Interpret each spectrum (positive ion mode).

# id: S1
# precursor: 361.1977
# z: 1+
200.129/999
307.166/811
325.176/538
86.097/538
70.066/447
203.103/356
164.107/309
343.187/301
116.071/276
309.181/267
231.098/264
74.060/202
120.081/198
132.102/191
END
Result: Ion C16H29N2O7+, likely [M+H]+ of C16H28N2O7; structure open. Observed at 1.2 min.
Fragment ions: 70.066: C4H8N+; 74.060: C3H8NO+; 86.097: C5H12N+; 116.071: C5H10NO2+; 120.081: C8H10N+; 132.102: C6H14NO2+; 164.107: C10H14NO+; 200.129: C10H18NO3+; 203.103: C8H15N2O4+; 231.098: C9H15N2O5+; 307.166: C16H23N2O4+ (3 H2O lost); 325.176: C16H25N2O5+ (2 H2O lost); 343.187: C16H27N2O6+ (H2O lost)

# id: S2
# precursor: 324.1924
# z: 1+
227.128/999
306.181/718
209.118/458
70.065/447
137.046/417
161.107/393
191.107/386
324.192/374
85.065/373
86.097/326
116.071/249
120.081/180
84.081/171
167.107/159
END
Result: Tentative composition C16H26N3O4+. Observed at 2.3 min.
Fragment ions: 70.065: C4H8N+; 84.081: C5H10N+; 85.065: C5H9O+; 86.097: C5H12N+; 116.071: C5H10NO2+; 120.081: C8H10N+; 161.107: C10H13N2+; 167.107: C10H15O2+; 191.107: C12H15O2+; 209.118: C12H17O3+; 227.128: C12H19O4+ (C4H7N3 lost); 306.181: C16H24N3O3+ (H2O lost); 324.192: C16H26N3O4+ precursor

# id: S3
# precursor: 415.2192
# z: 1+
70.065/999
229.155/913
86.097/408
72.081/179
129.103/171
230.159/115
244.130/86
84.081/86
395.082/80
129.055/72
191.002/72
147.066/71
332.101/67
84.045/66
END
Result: Ion C18H31N4O7+, likely [M+H]+ of C18H30N4O7; structure open. Observed at 1.8 min.
Fragment ions: 70.065: C4H8N+; 72.081: C4H10N+; 84.045: C4H6NO+; 84.081: C5H10N+; 86.097: C5H12N+; 129.055: C6H9O3+; 129.103: C6H13N2O+; 147.066: C6H11O4+; 229.155: C11H21N2O3+; 244.130: C10H18N3O4+

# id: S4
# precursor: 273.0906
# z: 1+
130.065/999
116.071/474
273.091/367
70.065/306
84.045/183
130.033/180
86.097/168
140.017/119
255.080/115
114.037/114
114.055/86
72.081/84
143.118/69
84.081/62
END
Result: Ion C11H17N2O4S+, likely [M+H]+ of C11H16N2O4S; structure open. Observed at 1.9 min.
Fragment ions: 70.065: C4H8N+; 72.081: C4H10N+; 84.045: C4H6NO+; 84.081: C5H10N+; 86.097: C5H12N+; 114.037: C5H8NS+; 114.055: C5H8NO2+; 116.071: C5H10NO2+; 130.033: C5H8NOS+; 130.065: C9H8N+; 140.017: C6H6NOS+; 143.118: C7H15N2O+; 255.080: C11H15N2O3S+ (H2O lost); 273.091: C11H17N2O4S+ precursor

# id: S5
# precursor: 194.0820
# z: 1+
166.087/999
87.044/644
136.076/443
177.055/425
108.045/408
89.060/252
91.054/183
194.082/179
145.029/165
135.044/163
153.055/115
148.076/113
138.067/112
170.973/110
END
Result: Composition C10H12NO3+; not identified further. Observed at 2.2 min.
Fragment ions: 87.044: C4H7O2+; 89.060: C4H9O2+; 91.054: C7H7+; 108.045: C6H6NO+ (C4H6O2 lost); 135.044: C8H7O2+ (C2H5NO lost); 136.076: C8H10NO+ (C2H2O2 lost); 145.029: C9H5O2+ (CH7NO lost); 148.076: C9H10NO+ (CH2O2 lost); 153.055: C8H9O3+ (C2H3N lost); 166.087: C9H12NO2+ (CO lost); 177.055: C10H9O3+ (NH3 lost); 194.082: C10H12NO3+ precursor

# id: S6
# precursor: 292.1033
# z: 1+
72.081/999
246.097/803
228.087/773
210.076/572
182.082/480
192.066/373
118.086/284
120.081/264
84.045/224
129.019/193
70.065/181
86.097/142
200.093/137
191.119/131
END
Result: Composition C11H18NO8+; not identified further. Likely class: Carboxylic acids and derivatives. Observed at 0.9 min.
Fragment ions: 70.065: C4H8N+; 72.081: C4H10N+; 84.045: C4H6NO+; 86.097: C5H12N+; 118.086: C5H12NO2+; 120.081: C8H10N+; 129.019: C5H5O4+; 182.082: C9H12NO3+; 192.066: C10H10NO3+; 200.093: C9H14NO4+ (C2H4O4 lost); 210.076: C10H12NO4+ (CH6O4 lost); 228.087: C10H14NO5+ (CH2O2 + H2O lost); 246.097: C10H16NO6+ (CH2O2 lost)

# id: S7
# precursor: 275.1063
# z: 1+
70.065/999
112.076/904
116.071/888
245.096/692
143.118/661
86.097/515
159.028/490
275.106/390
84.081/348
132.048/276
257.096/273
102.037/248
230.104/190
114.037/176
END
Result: Ion C11H19N2O4S+, likely [M+H]+ of C11H18N2O4S; structure open. Likely class: Carboxylic acids and derivatives. Observed at 0.4 min.
Fragment ions: 70.065: C4H8N+; 84.081: C5H10N+; 86.097: C5H12N+; 102.037: C4H8NS+; 112.076: C6H10NO+; 114.037: C5H8NS+; 116.071: C5H10NO2+; 132.048: C5H10NOS+; 143.118: C7H15N2O+; 245.096: C10H17N2O3S+ (CH2O lost); 257.096: C11H17N2O3S+ (H2O lost); 275.106: C11H19N2O4S+ precursor

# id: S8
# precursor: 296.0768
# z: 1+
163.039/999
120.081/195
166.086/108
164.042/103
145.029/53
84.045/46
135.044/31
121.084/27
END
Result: Ion C13H14NO7+, likely [M+H]+ of C13H13NO7; structure open. Observed at 1.7 min.
Fragment ions: 84.045: C4H6NO+; 120.081: C8H10N+; 145.029: C9H5O2+; 163.039: C9H7O3+; 166.086: C9H12NO2+
Structure candidates for C13H13NO7 [M+H]+, most likely first: N-Caffeoyl-aspartic acid, O=C(O)CC(NC(=O)C=Cc1ccc(O)c(O)c1)C(=O)O: 46%; other: 54%

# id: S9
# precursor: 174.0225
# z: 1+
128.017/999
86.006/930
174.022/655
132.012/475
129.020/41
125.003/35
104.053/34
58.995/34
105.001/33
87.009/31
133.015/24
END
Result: Ion C6H8NO3S+, likely [M+H]+ of C6H7NO3S; structure open. Observed at 1.2 min.
Fragment ions: 86.006: C3H4NS+ (C3H4O3 lost); 128.017: C5H6NOS+ (CH2O2 lost); 132.012: C4H6NO2S+ (C2H2O lost); 174.022: C6H8NO3S+ precursor
Structure candidates for C6H7NO3S [M+H]+, most likely first: CC(=O)C1=NC(C(=O)O)CS1 (in silico): 21%; 7-oxo-4-thia-1-azabicyclo[3.2.0]heptane-2-carboxylic acid, O=C(O)C1CSC2CC(=O)N21: 7%; other: 72%

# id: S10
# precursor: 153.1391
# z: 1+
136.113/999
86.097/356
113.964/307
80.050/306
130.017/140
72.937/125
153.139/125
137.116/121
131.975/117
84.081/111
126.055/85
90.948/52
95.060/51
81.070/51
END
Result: Composition C9H17N2+; not identified further. Possibly formed in the source. Observed at 2.1 min.
Fragment ions: 80.050: C5H6N+ (C4H11N lost); 81.070: C6H9+ (C3H8N2 lost); 84.081: C5H10N+ (C4H7N lost); 86.097: C5H12N+ (C4H5N lost); 95.060: C5H7N2+ (C4H10 lost); 136.113: C9H14N+ (NH3 lost); 153.139: C9H17N2+ precursor

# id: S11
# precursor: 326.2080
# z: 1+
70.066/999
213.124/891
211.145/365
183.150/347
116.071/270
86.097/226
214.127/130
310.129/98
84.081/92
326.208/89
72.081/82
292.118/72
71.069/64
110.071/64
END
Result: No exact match. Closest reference: diprotin A, CCC(C)C(N)C(=O)N1CCCC1C(=O)NC(C(=O)O)C(C)CC ([M+H]+ 342.2387), shifted by -16.0313 (-CH4). That gives C16H27N3O4 ([M+H]+). The scaffold is a hypothesis. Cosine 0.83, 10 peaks. Observed at 0.7 min.
Fragment ions: 70.066: C4H8N+; 72.081: C4H10N+; 84.081: C5H10N+; 86.097: C5H12N+; 116.071: C5H10NO2+; 183.150: C10H19N2O+; 211.145: C11H19N2O2+; 213.124: C10H17N2O3+; 326.208: C16H28N3O4+ precursor

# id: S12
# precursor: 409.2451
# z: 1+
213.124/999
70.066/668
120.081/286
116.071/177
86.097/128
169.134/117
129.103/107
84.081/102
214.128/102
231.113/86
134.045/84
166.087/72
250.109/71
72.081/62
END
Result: Ion C20H33N4O5+, likely [M+H]+ of C20H32N4O5; structure open. Likely class: Polypeptides. Observed at 0.8 min.
Fragment ions: 70.066: C4H8N+; 72.081: C4H10N+; 84.081: C5H10N+; 86.097: C5H12N+; 116.071: C5H10NO2+; 120.081: C8H10N+; 129.103: C6H13N2O+; 134.045: C4H8NO4+; 166.087: C9H12NO2+; 169.134: C9H17N2O+; 213.124: C10H17N2O3+; 231.113: C13H15N2O2+; 250.109: C13H16NO4+
Structure candidates for C20H32N4O5 [M+H]+, most likely first: CC(C)C(N)C(=O)N1CCCC1C(=O)N1CCCC1C(=O)N1CCCC1C(=O)O (in silico): 8%; CC(C)C(NC(=O)C1CCCN1)C(=O)N1CCCC1C(=O)N1CCCC1C(=O)O (in silico): 7%; other: 85%

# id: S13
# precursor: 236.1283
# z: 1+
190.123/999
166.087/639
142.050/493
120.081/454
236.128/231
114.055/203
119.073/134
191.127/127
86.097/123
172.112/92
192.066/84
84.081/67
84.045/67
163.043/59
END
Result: Ion C13H18NO3+, likely [M+H]+ of C13H17NO3; structure open. Likely class: Carboxylic acids and derivatives. Observed at 1.1 min.
Fragment ions: 84.045: C4H6NO+; 84.081: C5H10N+; 86.097: C5H12N+; 114.055: C5H8NO2+; 119.073: C8H9N+•; 120.081: C8H10N+; 142.050: C6H8NO3+ (C7H10 lost); 166.087: C9H12NO2+ (C4H6O lost); 172.112: C12H14N+ (CH2O2 + H2O lost); 190.123: C12H16NO+ (CH2O2 lost); 192.066: C10H10NO3+ (C3H8 lost); 236.128: C13H18NO3+ precursor

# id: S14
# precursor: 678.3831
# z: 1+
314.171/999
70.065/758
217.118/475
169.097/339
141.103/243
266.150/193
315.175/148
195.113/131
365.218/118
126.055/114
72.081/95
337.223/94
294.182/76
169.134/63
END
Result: Ion C32H52N7O9+, likely [M+H]+ of C32H51N7O9; structure open. Likely class: Polypeptides. Observed at 2.2 min.
Fragment ions: 70.065: C4H8N+; 72.081: C4H10N+; 126.055: C6H8NO2+; 141.103: C7H13N2O+; 169.097: C8H13N2O2+; 169.134: C9H17N2O+; 195.113: C10H15N2O2+; 217.118: C9H17N2O4+; 266.150: C13H20N3O3+; 294.182: C15H24N3O3+; 314.171: C14H24N3O5+
Structure candidates for C32H51N7O9 [M+H]+, most likely first: CC(N)C(=O)N1CCCC1C(=O)N1CCCC1C(=O)NC(C(=O)N1CCCC1C(=O)N1CCCC1C(=O)NC(C(=O)O)C(C)O)C(C)C (in silico): 17%; other: 83%

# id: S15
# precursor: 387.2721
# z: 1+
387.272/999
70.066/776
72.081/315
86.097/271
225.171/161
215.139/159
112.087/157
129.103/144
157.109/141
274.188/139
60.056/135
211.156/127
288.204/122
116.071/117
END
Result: Ion C17H35N6O4+, likely [M+H]+ of C17H34N6O4; structure open. Observed at 0.6 min.
Fragment ions: 70.066: C4H8N+; 72.081: C4H10N+; 86.097: C5H12N+; 112.087: C5H10N3+; 116.071: C5H10NO2+; 129.103: C6H13N2O+; 157.109: C6H13N4O+; 211.156: C10H19N4O+; 215.139: C10H19N2O3+; 225.171: C11H21N4O+; 274.188: C11H24N5O3+; 288.204: C12H26N5O3+ (C5H9NO lost); 387.272: C17H35N6O4+ precursor

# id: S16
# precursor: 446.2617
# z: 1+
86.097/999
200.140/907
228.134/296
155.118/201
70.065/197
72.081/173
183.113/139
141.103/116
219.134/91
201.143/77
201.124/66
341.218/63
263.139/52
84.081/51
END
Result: Ion C19H36N5O7+, likely [M+H]+ of C19H35N5O7; structure open. Observed at 2.2 min.
Fragment ions: 70.065: C4H8N+; 72.081: C4H10N+; 84.081: C5H10N+; 86.097: C5H12N+; 141.103: C7H13N2O+; 155.118: C8H15N2O+; 183.113: C9H15N2O2+; 200.140: C9H18N3O2+; 201.124: C9H17N2O3+; 219.134: C9H19N2O4+; 228.134: C10H18N3O3+; 341.218: C16H29N4O4+
Structure candidates for C19H35N5O7 [M+H]+, most likely first: Asn-Leu-Leu-Ser, CC(C)CC(NC(=O)C(N)CC(N)=O)C(=O)NC(CC(C)C)C(=O)NC(CO)C(=O)O: 15%; other: 85%

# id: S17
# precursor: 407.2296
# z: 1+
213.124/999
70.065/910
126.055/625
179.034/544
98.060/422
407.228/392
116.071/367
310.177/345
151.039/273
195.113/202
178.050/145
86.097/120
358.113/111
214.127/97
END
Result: Ion C20H31N4O5+, likely [M+H]+ of C20H30N4O5; structure open. Observed at 1.2 min.
Fragment ions: 70.065: C4H8N+; 86.097: C5H12N+; 98.060: C5H8NO+; 116.071: C5H10NO2+; 126.055: C6H8NO2+; 151.039: C8H7O3+; 178.050: C9H8NO3+; 179.034: C9H7O4+; 195.113: C10H15N2O2+; 213.124: C10H17N2O3+; 310.177: C15H24N3O4+ (C5H7NO lost); 407.228: C20H31N4O5+ precursor
Structure candidates for C20H30N4O5 [M+H]+, most likely first: O=C(O)C1CCCN1C(=O)C1CCCN1C(=O)C1CCCN1C(=O)C1CCCN1 (in silico): 22%; O=C(OC(=O)C1CCCN1C(=O)C1CCCN1)C1CCCN1C(=O)C1CCCN1: 3%; other: 75%

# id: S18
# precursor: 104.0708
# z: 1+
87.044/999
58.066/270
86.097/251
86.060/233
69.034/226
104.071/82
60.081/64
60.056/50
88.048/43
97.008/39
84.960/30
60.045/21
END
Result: Level 3: C4H9NO2 | [M+H]+ | gamma-Aminobutyric acid or isomer | NCCCC(=O)O Ambiguous: 3-aminoisobutanoic acid (CC(CN)C(=O)O) fits too. Class: Carboxylic acids and derivatives. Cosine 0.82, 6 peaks. Observed at 1.4 min.
Fragment ions: 60.081: C3H10N+ (CO2 lost); 69.034: C4H5O+ (H2O + NH3 lost); 86.060: C4H8NO+ (H2O lost); 87.044: C4H7O2+ (NH3 lost); 104.071: C4H10NO2+ precursor

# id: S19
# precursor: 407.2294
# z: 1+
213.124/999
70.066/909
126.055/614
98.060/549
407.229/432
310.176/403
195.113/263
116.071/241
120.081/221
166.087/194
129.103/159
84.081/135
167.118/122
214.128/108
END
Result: Ion C20H31N4O5+, likely [M+H]+ of C20H30N4O5; structure open. Observed at 0.5 min.
Fragment ions: 70.066: C4H8N+; 84.081: C5H10N+; 98.060: C5H8NO+; 116.071: C5H10NO2+; 120.081: C8H10N+; 126.055: C6H8NO2+; 129.103: C6H13N2O+; 166.087: C9H12NO2+; 167.118: C9H15N2O+; 195.113: C10H15N2O2+; 213.124: C10H17N2O3+; 310.176: C15H24N3O4+ (C5H7NO lost); 407.229: C20H31N4O5+ precursor
Structure candidates for C20H30N4O5 [M+H]+, most likely first: O=C(O)C1CCCN1C(=O)C1CCCN1C(=O)C1CCCN1C(=O)C1CCCN1 (in silico): 22%; O=C(OC(=O)C1CCCN1C(=O)C1CCCN1)C1CCCN1C(=O)C1CCCN1: 3%; other: 75%

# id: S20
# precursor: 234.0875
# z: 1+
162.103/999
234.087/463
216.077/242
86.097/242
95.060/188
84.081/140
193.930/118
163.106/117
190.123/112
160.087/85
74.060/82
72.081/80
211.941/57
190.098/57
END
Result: Composition C11H12N3O3+; not identified further. Observed at 1.2 min.
Fragment ions: 74.060: C3H8NO+; 95.060: C5H7N2+; 160.087: C9H10N3+ (C2H2O3 lost); 162.103: C9H12N3+ (C2O3 lost); 190.098: C10H12N3O+ (CO2 lost); 216.077: C11H10N3O2+ (H2O lost); 234.087: C11H12N3O3+ precursor
Structure candidates for C11H11N3O3 [M+H]+, most likely first: O=Cc1cccn1C(Cc1cnc[nH]1)C(=O)O (in silico): 16%; other: 84%

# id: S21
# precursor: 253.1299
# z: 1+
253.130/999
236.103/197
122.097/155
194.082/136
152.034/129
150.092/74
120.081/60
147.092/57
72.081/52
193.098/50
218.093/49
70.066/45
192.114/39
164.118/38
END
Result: Ion C11H17N4O3+, likely [M+H]+ of C11H16N4O3; structure open. Observed at 2.3 min.
Fragment ions: 70.066: C4H8N+; 72.081: C4H10N+; 120.081: C8H10N+; 122.097: C8H12N+; 147.092: C9H11N2+; 150.092: C9H12NO+; 152.034: C7H6NO3+; 164.118: C9H14N3+ (C2H3NO3 lost); 192.114: C10H14N3O+ (CH3NO2 lost); 193.098: C10H13N2O2+ (CH4N2O lost); 194.082: C10H12NO3+ (CH5N3 lost); 218.093: C11H12N3O2+ (H2O + NH3 lost); 236.103: C11H14N3O3+ (NH3 lost); 253.130: C11H17N4O3+ precursor

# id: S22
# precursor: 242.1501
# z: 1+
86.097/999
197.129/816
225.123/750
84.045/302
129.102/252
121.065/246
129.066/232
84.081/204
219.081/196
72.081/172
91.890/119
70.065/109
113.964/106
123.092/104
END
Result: Ion C11H20N3O3+, likely [M+H]+ of C11H19N3O3; structure open. Likely class: Carboxylic acids and derivatives. Observed at 1.2 min.
Fragment ions: 70.065: C4H8N+; 72.081: C4H10N+; 84.045: C4H6NO+; 84.081: C5H10N+; 86.097: C5H12N+; 121.065: C8H9O+; 123.092: C7H11N2+; 129.066: C5H9N2O2+; 129.102: C6H13N2O+; 197.129: C10H17N2O2+ (CH3NO lost); 225.123: C11H17N2O3+ (NH3 lost)
Structure candidates for C11H19N3O3 [M+H]+, most likely first: CC(C)CC1NC(=O)C(CCC(N)=O)NC1=O: 53%; other: 47%

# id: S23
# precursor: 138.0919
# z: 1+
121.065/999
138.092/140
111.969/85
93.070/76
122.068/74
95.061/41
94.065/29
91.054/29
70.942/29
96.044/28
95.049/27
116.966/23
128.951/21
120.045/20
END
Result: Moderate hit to Tyramine, NCCc1ccc(O)cc1; C8H11NO as [M+H]+. The formula is firmer than the structure. The spectrum does not separate it from m-Tyramine (NCCc1cccc(O)c1). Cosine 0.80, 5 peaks. Observed at 0.8 min.
Fragment ions: 91.054: C7H7+ (CH5NO lost); 93.070: C7H9+ (CH3NO lost); 95.049: C6H7O+ (C2H5N lost); 121.065: C8H9O+ (NH3 lost); 138.092: C8H12NO+ precursor

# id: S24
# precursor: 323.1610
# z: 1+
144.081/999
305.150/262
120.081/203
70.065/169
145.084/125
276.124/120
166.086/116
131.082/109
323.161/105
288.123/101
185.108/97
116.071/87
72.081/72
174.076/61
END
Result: Ion C16H23N2O5+, likely [M+H]+ of C16H22N2O5; structure open. Observed at 1.2 min.
Fragment ions: 70.065: C4H8N+; 72.081: C4H10N+; 116.071: C5H10NO2+; 120.081: C8H10N+; 131.082: C5H11N2O2+; 144.081: C10H10N+; 166.086: C9H12NO2+; 174.076: C7H12NO4+; 185.108: C12H13N2+; 276.124: C15H18NO4+ (CH5NO lost); 288.123: C16H18NO4+ (H2O + NH3 lost); 305.150: C16H21N2O4+ (H2O lost); 323.161: C16H23N2O5+ precursor

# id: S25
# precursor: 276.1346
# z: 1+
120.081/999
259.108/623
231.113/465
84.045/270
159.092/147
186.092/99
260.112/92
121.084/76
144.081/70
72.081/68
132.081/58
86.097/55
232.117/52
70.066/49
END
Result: Composition C14H18N3O3+; not identified further. Likely class: Carboxylic acids and derivatives. Observed at 1.2 min.
Fragment ions: 70.066: C4H8N+; 72.081: C4H10N+; 84.045: C4H6NO+; 86.097: C5H12N+; 120.081: C8H10N+; 132.081: C9H10N+; 144.081: C10H10N+; 159.092: C10H11N2+; 186.092: C12H12NO+ (C2H6N2O2 lost); 231.113: C13H15N2O2+ (CH3NO lost); 259.108: C14H15N2O3+ (NH3 lost)
Structure candidates for C14H17N3O3 [M+H]+, most likely first: Cyclo(S-Phe-S-Gln), NC(=O)CCC1NC(=O)C(Cc2ccccc2)NC1=O: 30%; other: 70%

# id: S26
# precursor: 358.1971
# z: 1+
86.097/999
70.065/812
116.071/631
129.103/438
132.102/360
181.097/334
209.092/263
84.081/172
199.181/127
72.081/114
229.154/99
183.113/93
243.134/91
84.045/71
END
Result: Ion C16H28N3O6+, likely [M+H]+ of C16H27N3O6; structure open. Likely class: Carboxylic acids and derivatives. Observed at 1.1 min.
Fragment ions: 70.065: C4H8N+; 72.081: C4H10N+; 84.045: C4H6NO+; 84.081: C5H10N+; 86.097: C5H12N+; 116.071: C5H10NO2+; 129.103: C6H13N2O+; 132.102: C6H14NO2+; 181.097: C9H13N2O2+; 183.113: C9H15N2O2+; 199.181: C11H23N2O+; 209.092: C10H13N2O3+; 229.154: C11H21N2O3+; 243.134: C11H19N2O4+
Structure candidates for C16H27N3O6 [M+H]+, most likely first: Pro-Glu-Ile, CCC(C)C(NC(=O)C(CCC(=O)O)NC(=O)C1CCCN1)C(=O)O: 12%; Glu-Ile-Pro, CCC(C)C(NC(=O)C(N)CCC(=O)O)C(=O)N1CCCC1C(=O)O: 3%; other: 85%

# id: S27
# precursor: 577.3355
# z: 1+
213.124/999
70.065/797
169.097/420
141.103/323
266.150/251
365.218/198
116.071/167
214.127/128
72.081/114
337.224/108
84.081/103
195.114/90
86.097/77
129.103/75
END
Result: Ion C28H45N6O7+, likely [M+H]+ of C28H44N6O7; structure open. Likely class: Polypeptides. Observed at 2.2 min.
Fragment ions: 70.065: C4H8N+; 72.081: C4H10N+; 84.081: C5H10N+; 86.097: C5H12N+; 116.071: C5H10NO2+; 129.103: C6H13N2O+; 141.103: C7H13N2O+; 169.097: C8H13N2O2+; 195.114: C10H15N2O2+; 213.124: C10H17N2O3+; 266.150: C13H20N3O3+; 365.218: C18H29N4O4+
Structure candidates for C28H44N6O7 [M+H]+, most likely first: CC(N)C(=O)N1CCCC1C(=O)N1CCCC1C(=O)NC(C(=O)N1CCCC1C(=O)N1CCCC1C(=O)O)C(C)C (in silico): 19%; other: 81%

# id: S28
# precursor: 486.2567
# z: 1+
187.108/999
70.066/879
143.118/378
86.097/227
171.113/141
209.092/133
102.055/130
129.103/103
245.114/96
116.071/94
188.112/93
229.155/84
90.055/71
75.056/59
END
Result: Ion C21H36N5O8+, likely [M+H]+ of C21H35N5O8; structure open. Observed at 1.4 min.
Fragment ions: 70.066: C4H8N+; 75.056: C2H7N2O+; 86.097: C5H12N+; 90.055: C3H8NO2+; 102.055: C4H8NO2+; 116.071: C5H10NO2+; 129.103: C6H13N2O+; 143.118: C7H15N2O+; 171.113: C8H15N2O2+; 187.108: C8H15N2O3+; 209.092: C10H13N2O3+; 229.155: C11H21N2O3+; 245.114: C10H17N2O5+

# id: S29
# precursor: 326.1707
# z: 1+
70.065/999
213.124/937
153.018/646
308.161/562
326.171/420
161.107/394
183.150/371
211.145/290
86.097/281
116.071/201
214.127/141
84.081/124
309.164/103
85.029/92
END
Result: Composition C15H24N3O5+; not identified further. Observed at 0.8 min.
Fragment ions: 70.065: C4H8N+; 84.081: C5H10N+; 85.029: C4H5O2+; 86.097: C5H12N+; 116.071: C5H10NO2+; 153.018: C7H5O4+; 161.107: C10H13N2+; 183.150: C10H19N2O+; 211.145: C11H19N2O2+; 213.124: C10H17N2O3+; 308.161: C15H22N3O4+ (H2O lost); 326.171: C15H24N3O5+ precursor
Structure candidates for C15H23N3O5 [M+H]+, most likely first: O=C(O)C1CCCN1C(=O)C1CCCN1C(=O)C1CC(O)CN1: 14%; other: 86%

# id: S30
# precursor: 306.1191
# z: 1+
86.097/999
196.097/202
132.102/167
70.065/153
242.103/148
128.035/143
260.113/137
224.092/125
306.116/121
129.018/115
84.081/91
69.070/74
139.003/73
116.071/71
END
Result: Composition C12H20NO8+; not identified further. Likely class: Carboxylic acids and derivatives. Observed at 2.2 min.
Fragment ions: 69.070: C5H9+; 70.065: C4H8N+; 84.081: C5H10N+; 86.097: C5H12N+; 116.071: C5H10NO2+; 128.035: C5H6NO3+; 129.018: C5H5O4+; 132.102: C6H14NO2+; 196.097: C10H14NO3+; 224.092: C11H14NO4+ (CH6O4 lost); 242.103: C11H16NO5+ (CH2O2 + H2O lost); 260.113: C11H18NO6+ (CH2O2 lost); 306.116: C12H20NO8+ precursor

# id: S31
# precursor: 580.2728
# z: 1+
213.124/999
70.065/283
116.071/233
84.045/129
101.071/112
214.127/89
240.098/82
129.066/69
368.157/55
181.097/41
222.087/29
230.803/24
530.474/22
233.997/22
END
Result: Ion C25H38N7O9+, likely [M+H]+ of C25H37N7O9; structure open. Observed at 1.0 min.
Fragment ions: 70.065: C4H8N+; 84.045: C4H6NO+; 101.071: C4H9N2O+; 116.071: C5H10NO2+; 129.066: C5H9N2O2+; 181.097: C9H13N2O2+; 213.124: C10H17N2O3+; 240.098: C10H14N3O4+; 368.157: C15H22N5O6+
Structure candidates for C25H37N7O9 [M+H]+, most likely first: NC(=O)CCC(NC(=O)C1CCC(=O)N1)C(=O)NC(CCC(N)=O)C(=O)N1CCCC1C(=O)N1CCCC1C(=O)O (in silico): 23%; other: 77%

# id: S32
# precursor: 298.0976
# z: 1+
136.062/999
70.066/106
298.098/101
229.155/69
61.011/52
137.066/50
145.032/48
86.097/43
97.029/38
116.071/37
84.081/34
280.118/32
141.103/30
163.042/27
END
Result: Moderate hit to 5'-methylthioadenosine, CSCC1OC(n2cnc3c(N)ncnc32)C(O)C1O; C11H15N5O3S as [M+H]+. The formula is firmer than the structure. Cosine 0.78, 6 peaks. Observed at 1.0 min.
Fragment ions: 61.011: C2H5S+; 97.029: C5H5O2+; 136.062: C5H6N5+; 145.032: C6H9O2S+; 163.042: C6H11O3S+; 298.098: C11H16N5O3S+ precursor

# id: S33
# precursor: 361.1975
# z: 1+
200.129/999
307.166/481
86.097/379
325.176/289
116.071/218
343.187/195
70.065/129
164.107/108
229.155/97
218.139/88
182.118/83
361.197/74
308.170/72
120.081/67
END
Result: Ion C16H29N2O7+, likely [M+H]+ of C16H28N2O7; structure open. Observed at 1.5 min.
Fragment ions: 70.065: C4H8N+; 86.097: C5H12N+; 116.071: C5H10NO2+; 120.081: C8H10N+; 164.107: C10H14NO+; 182.118: C10H16NO2+; 200.129: C10H18NO3+; 218.139: C10H20NO4+; 229.155: C11H21N2O3+; 307.166: C16H23N2O4+ (3 H2O lost); 325.176: C16H25N2O5+ (2 H2O lost); 343.187: C16H27N2O6+ (H2O lost); 361.197: C16H29N2O7+ precursor

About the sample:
Source: Homo sapiens
MS platform: Q Exactive
Preparation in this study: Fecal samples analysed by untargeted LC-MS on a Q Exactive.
Clinical group: inflammatory bowel disease
Material: feces
Title: IBD Stool Samples Metabolomics
